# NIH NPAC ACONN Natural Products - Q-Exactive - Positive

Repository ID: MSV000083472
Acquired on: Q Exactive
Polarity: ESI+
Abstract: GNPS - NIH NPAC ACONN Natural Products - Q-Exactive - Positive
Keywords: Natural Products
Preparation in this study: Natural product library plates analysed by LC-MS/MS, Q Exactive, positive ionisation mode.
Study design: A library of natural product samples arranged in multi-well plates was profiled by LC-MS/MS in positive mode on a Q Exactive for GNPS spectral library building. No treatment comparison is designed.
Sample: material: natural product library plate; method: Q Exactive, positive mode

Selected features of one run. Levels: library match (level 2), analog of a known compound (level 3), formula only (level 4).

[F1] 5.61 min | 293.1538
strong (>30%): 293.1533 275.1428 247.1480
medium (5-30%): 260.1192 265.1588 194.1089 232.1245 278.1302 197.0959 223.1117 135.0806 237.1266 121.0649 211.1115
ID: Ion formula C20H21O2+; adduct and structure open. (p = 0.99).
Peak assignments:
293.1533 C20H21O2+ (precursor)
278.1302 C19H18O2+•
275.1428 C20H19O+
265.1588 C19H21O+
260.1192 C19H16O+•
247.1480 C19H19+
237.1266 C17H17O+
232.1245 C18H16+•
223.1117 C16H15O+
211.1115 C15H15O+
197.0959 C14H13O+
194.1089 C15H14+•
135.0806 C9H11O+
121.0649 C8H9O+

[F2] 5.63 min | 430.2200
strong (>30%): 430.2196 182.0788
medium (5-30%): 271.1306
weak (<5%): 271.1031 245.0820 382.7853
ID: Ion formula C22H33NNaO6+; adduct and structure open. (p = 0.97).
Peak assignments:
430.2196 C22H33NNaO6+ (precursor)
271.1306 C15H20NaO3+
182.0788 C7H13NNaO3+

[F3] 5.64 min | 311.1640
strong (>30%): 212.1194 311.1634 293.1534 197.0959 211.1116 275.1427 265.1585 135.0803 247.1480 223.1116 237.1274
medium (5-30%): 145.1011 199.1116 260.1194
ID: Ion formula C20H23O3+; adduct and structure open. (p = 0.99).
Peak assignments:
311.1634 C20H23O3+ (precursor)
293.1534 C20H21O2+
275.1427 C20H19O+
265.1585 C19H21O+
260.1194 C19H16O+•
247.1480 C19H19+
237.1274 C17H17O+
223.1116 C16H15O+
212.1194 C15H16O+•
211.1116 C15H15O+
199.1116 C14H15O+
197.0959 C14H13O+
145.1011 C11H13+
135.0803 C9H11O+

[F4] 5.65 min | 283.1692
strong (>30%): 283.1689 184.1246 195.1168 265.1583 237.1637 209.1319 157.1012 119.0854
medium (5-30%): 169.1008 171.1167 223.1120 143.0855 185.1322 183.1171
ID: Ion formula C19H23O2+; adduct and structure open. (p = 0.99).
Peak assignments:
283.1689 C19H23O2+ (precursor)
265.1583 C19H21O+
237.1637 C18H21+
223.1120 C16H15O+
209.1319 C16H17+
195.1168 C15H15+
185.1322 C14H17+
184.1246 C14H16+•
183.1171 C14H15+
171.1167 C13H15+
169.1008 C13H13+
157.1012 C12H13+
143.0855 C11H11+
119.0854 C9H11+

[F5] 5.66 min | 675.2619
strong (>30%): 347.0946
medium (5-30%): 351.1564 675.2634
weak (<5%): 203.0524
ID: C32H44NaO14+; most likely C32H44O14 as [M+Na]+. No structure assigned. (p = 0.98).
Peak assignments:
675.2634 C32H44NaO14+ (precursor)
351.1564 C20H24NaO4+
347.0946 C12H20NaO10+
203.0524 C6H12NaO6+

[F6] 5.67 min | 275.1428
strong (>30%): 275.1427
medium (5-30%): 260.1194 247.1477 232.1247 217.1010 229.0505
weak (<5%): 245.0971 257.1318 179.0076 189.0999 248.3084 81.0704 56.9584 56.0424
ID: Ion formula C20H19O+; adduct and structure open. (p = 0.99).
Peak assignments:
275.1427 C20H19O+ (precursor)
260.1194 C19H16O+•
257.1318 C20H17+
247.1477 C19H19+
245.0971 C18H13O+
232.1247 C18H16+•
217.1010 C17H13+
81.0704 C6H9+

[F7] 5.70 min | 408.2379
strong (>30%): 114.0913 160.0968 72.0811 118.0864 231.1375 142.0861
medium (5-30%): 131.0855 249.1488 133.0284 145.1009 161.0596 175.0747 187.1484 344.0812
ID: C22H34NO6+; most likely C22H33NO6 as [M+H]+. No structure assigned. Class: Naphthofurans. (p = 0.94).
Possible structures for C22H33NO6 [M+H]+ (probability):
Berkedrimane B, CC(=O)NC(C(=O)OC1CCC(C)(C)C2CC=C3C(=O)OCC3(O)C12C)C(C)C 19%
Minioluteumide E, CC(=O)NC(C(=O)OC1CC2C(C)(C)CCC(O)C2(C)C2=C1C(=O)OC2)C(C)C 3%
none of these 78%
Peak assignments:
249.1488 C15H21O3+
231.1375 C15H19O2+
187.1484 C14H19+
175.0747 C11H11O2+
161.0596 C10H9O2+
160.0968 C7H14NO3+
145.1009 C11H13+
142.0861 C7H12NO2+
133.0284 C8H5O2+
131.0855 C10H11+
118.0864 C5H12NO2+
114.0913 C6H12NO+
72.0811 C4H10N+

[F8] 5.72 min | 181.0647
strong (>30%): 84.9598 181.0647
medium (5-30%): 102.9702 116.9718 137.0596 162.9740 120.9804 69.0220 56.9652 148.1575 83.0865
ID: Unassigned.

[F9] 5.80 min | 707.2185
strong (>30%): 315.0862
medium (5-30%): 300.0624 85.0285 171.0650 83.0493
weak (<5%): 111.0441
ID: [M+H]+ of Isolinariinn C (C33H38O17); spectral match. COc1ccc(-c2cc(=O)c3c(O)c(OC)c(OC4OC(COC5OC(C)C(O)C(OC(C)=O)C5OC(C)=O)C(O)C(O)C4O)cc3o2)cc1 Regioisomers cannot be ruled out by MS2. Belongs to Flavonoids.
Peak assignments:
315.0862 C17H15O6+
300.0624 C16H12O6+•
171.0650 C8H11O4+
111.0441 C6H7O2+
85.0285 C4H5O2+
83.0493 C5H7O+

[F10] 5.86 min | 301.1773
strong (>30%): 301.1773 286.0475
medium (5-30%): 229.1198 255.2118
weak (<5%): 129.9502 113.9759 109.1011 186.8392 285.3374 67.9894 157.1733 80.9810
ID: No confident match or formula.

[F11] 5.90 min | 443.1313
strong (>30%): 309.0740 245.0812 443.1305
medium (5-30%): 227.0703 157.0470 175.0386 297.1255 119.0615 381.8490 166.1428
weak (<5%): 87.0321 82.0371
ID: C21H24NaO9+; most likely C21H24O9 as [M+Na]+. No structure assigned. Class: Coumarins and derivatives. (p = 0.97).
Peak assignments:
443.1305 C21H24NaO9+ (precursor)
309.0740 C16H14NaO5+
245.0812 C14H13O4+
227.0703 C14H11O3+
175.0386 C10H7O3+
157.0470 C5H10NaO4+

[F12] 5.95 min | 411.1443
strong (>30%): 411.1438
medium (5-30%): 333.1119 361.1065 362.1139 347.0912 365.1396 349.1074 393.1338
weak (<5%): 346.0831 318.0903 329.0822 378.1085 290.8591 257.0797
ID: Ion formula C23H23O7+; adduct and structure open. (p = 0.98).
Peak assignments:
411.1438 C23H23O7+ (precursor)
393.1338 C23H21O6+
378.1085 C22H18O6+•
365.1396 C22H21O5+
362.1139 C22H18O5+•
361.1065 C22H17O5+
349.1074 C21H17O5+
347.0912 C21H15O5+
346.0831 C21H14O5+•
333.1119 C21H17O4+
